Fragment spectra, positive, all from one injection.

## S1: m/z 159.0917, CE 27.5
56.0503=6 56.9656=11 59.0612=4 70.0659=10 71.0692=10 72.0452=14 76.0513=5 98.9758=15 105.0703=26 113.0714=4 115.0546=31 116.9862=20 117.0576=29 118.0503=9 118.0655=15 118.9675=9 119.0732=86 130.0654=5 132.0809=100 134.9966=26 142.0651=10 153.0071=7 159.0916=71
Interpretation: Ion C10H11N2+, likely [M+H]+ of C10H10N2; structure open. Confidence 0.96.
Assigned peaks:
  56.0503 C3H6N+
  59.0612 C2H7N2+
  70.0659 C4H8N+ (C6H3N lost)
  105.0703 C8H9+ (C2H2N2 lost)
  115.0546 C9H7+ (CH4N2 lost)
  117.0576 C8H7N+•
  118.0655 C8H8N+ (C2H3N lost)
  119.0732 C8H9N+•
  130.0654 C9H8N+ (CH3N lost)
  132.0809 C9H10N+ (HCN lost)
  142.0651 C10H8N+ (NH3 lost)
  159.0916 precursor

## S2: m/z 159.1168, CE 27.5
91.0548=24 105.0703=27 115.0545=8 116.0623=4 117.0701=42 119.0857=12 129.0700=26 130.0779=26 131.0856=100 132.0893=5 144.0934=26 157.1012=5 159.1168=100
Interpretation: Ion formula C12H15+; adduct and structure open. Confidence 1.00.
Assigned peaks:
  91.0548 C7H7+ (C5H8 lost)
  105.0703 C8H9+ (C4H6 lost)
  115.0545 C9H7+ (C3H8 lost)
  117.0701 C9H9+ (C3H6 lost)
  119.0857 C9H11+ (C3H4 lost)
  129.0700 C10H9+ (C2H6 lost)
  130.0779 C10H10+•
  131.0856 C10H11+ (C2H4 lost)
  144.0934 C11H12+•
  159.1168 precursor

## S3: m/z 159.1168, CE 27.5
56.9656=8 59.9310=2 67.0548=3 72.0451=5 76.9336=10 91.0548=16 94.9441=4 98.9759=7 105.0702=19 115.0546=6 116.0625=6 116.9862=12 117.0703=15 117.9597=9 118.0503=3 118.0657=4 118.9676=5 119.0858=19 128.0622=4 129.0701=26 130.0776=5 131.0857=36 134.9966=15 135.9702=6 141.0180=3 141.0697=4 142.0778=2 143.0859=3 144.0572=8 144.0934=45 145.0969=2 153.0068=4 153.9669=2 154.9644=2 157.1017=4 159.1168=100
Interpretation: Ion formula C12H15+; adduct and structure open. Confidence 1.00.
Assigned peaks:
  67.0548 C5H7+ (C7H8 lost)
  91.0548 C7H7+ (C5H8 lost)
  105.0702 C8H9+ (C4H6 lost)
  115.0546 C9H7+ (C3H8 lost)
  116.0625 C9H8+•
  117.0703 C9H9+ (C3H6 lost)
  119.0858 C9H11+ (C3H4 lost)
  129.0701 C10H9+ (C2H6 lost)
  130.0776 C10H10+•
  131.0857 C10H11+ (C2H4 lost)
  143.0859 C11H11+ (CH4 lost)
  144.0934 C11H12+•
  159.1168 precursor

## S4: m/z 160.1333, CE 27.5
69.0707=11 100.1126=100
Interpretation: Ion formula C8H18NO2+; adduct and structure open. Class: Carboxylic acids and derivatives. Confidence 1.00.
Assigned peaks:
  69.0707 C5H9+ (C3H9NO2 lost)
  100.1126 C6H14N+ (C2H4O2 lost)

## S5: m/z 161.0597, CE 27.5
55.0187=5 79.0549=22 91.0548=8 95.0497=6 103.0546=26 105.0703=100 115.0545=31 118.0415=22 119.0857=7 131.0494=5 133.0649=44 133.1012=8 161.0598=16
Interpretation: Ion formula C10H9O2+; adduct and structure open. Confidence 1.00.
Structure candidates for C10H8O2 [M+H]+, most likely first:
  Viburtinal, Cc1cocc2c(C=O)ccc1-2: 0.09
  3-methyl-1-benzofuran-7-carbaldehyde, Cc1coc2c(C=O)cccc12: 0.04
  other: 0.87
Assigned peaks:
  55.0187 C3H3O+
  79.0549 C6H7+ (C4H2O2 lost)
  91.0548 C7H7+ (C3H2O2 lost)
  95.0497 C6H7O+ (C4H2O lost)
  103.0546 C8H7+ (C2H2O2 lost)
  105.0703 C8H9+ (C2O2 lost)
  115.0545 C9H7+ (CH2O2 lost)
  118.0415 C8H6O+•
  131.0494 C9H7O+ (CH2O lost)
  133.0649 C9H9O+ (CO lost)
  161.0598 precursor

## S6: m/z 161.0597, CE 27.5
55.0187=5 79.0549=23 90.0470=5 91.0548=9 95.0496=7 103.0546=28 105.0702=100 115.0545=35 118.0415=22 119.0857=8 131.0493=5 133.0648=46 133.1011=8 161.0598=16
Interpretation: Ion formula C10H9O2+; adduct and structure open. Confidence 1.00.
Structure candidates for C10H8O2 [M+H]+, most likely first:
  Viburtinal, Cc1cocc2c(C=O)ccc1-2: 0.09
  3-methyl-1-benzofuran-7-carbaldehyde, Cc1coc2c(C=O)cccc12: 0.04
  other: 0.87
Assigned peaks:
  55.0187 C3H3O+
  79.0549 C6H7+ (C4H2O2 lost)
  91.0548 C7H7+ (C3H2O2 lost)
  95.0496 C6H7O+ (C4H2O lost)
  103.0546 C8H7+ (C2H2O2 lost)
  105.0702 C8H9+ (C2O2 lost)
  115.0545 C9H7+ (CH2O2 lost)
  118.0415 C8H6O+•
  131.0493 C9H7O+ (CH2O lost)
  133.0648 C9H9O+ (CO lost)
  161.0598 precursor

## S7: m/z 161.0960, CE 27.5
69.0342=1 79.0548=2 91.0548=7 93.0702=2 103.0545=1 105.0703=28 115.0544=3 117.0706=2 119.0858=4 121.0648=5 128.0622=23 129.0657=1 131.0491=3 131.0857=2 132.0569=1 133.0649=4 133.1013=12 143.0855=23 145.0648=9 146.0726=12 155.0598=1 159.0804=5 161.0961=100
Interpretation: Ion formula C11H13O+; adduct and structure open. Confidence 1.00.
Assigned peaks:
  69.0342 C4H5O+ (C7H8 lost)
  79.0548 C6H7+ (C5H6O lost)
  91.0548 C7H7+ (C4H6O lost)
  93.0702 C7H9+ (C4H4O lost)
  103.0545 C8H7+ (C3H6O lost)
  105.0703 C8H9+ (C3H4O lost)
  115.0544 C9H7+ (C2H6O lost)
  117.0706 C9H9+ (C2H4O lost)
  119.0858 C9H11+ (C2H2O lost)
  121.0648 C8H9O+ (C3H4 lost)
  128.0622 C10H8+•
  131.0491 C9H7O+ (C2H6 lost)
  131.0857 C10H11+ (CH2O lost)
  133.0649 C9H9O+ (C2H4 lost)
  133.1013 C10H13+ (CO lost)
  143.0855 C11H11+ (H2O lost)
  145.0648 C10H9O+ (CH4 lost)
  146.0726 C10H10O+•
  161.0961 precursor

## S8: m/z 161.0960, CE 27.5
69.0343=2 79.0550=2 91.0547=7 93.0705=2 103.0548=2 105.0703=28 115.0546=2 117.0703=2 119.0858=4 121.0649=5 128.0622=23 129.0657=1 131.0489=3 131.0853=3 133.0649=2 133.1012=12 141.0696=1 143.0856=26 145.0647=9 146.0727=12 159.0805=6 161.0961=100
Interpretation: Ion formula C11H13O+; adduct and structure open. Confidence 1.00.
Assigned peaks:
  69.0343 C4H5O+ (C7H8 lost)
  79.0550 C6H7+ (C5H6O lost)
  91.0547 C7H7+ (C4H6O lost)
  93.0705 C7H9+ (C4H4O lost)
  103.0548 C8H7+ (C3H6O lost)
  105.0703 C8H9+ (C3H4O lost)
  115.0546 C9H7+ (C2H6O lost)
  117.0703 C9H9+ (C2H4O lost)
  119.0858 C9H11+ (C2H2O lost)
  121.0649 C8H9O+ (C3H4 lost)
  128.0622 C10H8+•
  131.0489 C9H7O+ (C2H6 lost)
  131.0853 C10H11+ (CH2O lost)
  133.0649 C9H9O+ (C2H4 lost)
  133.1012 C10H13+ (CO lost)
  143.0856 C11H11+ (H2O lost)
  145.0647 C10H9O+ (CH4 lost)
  146.0727 C10H10O+•
  161.0961 precursor

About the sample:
Study organism: Indigofera bungeana
Mass spectrometer: Q Exactive
Dataset: Reference metabolome of Indigofera bungeana, several tissues, redundant spectra removed
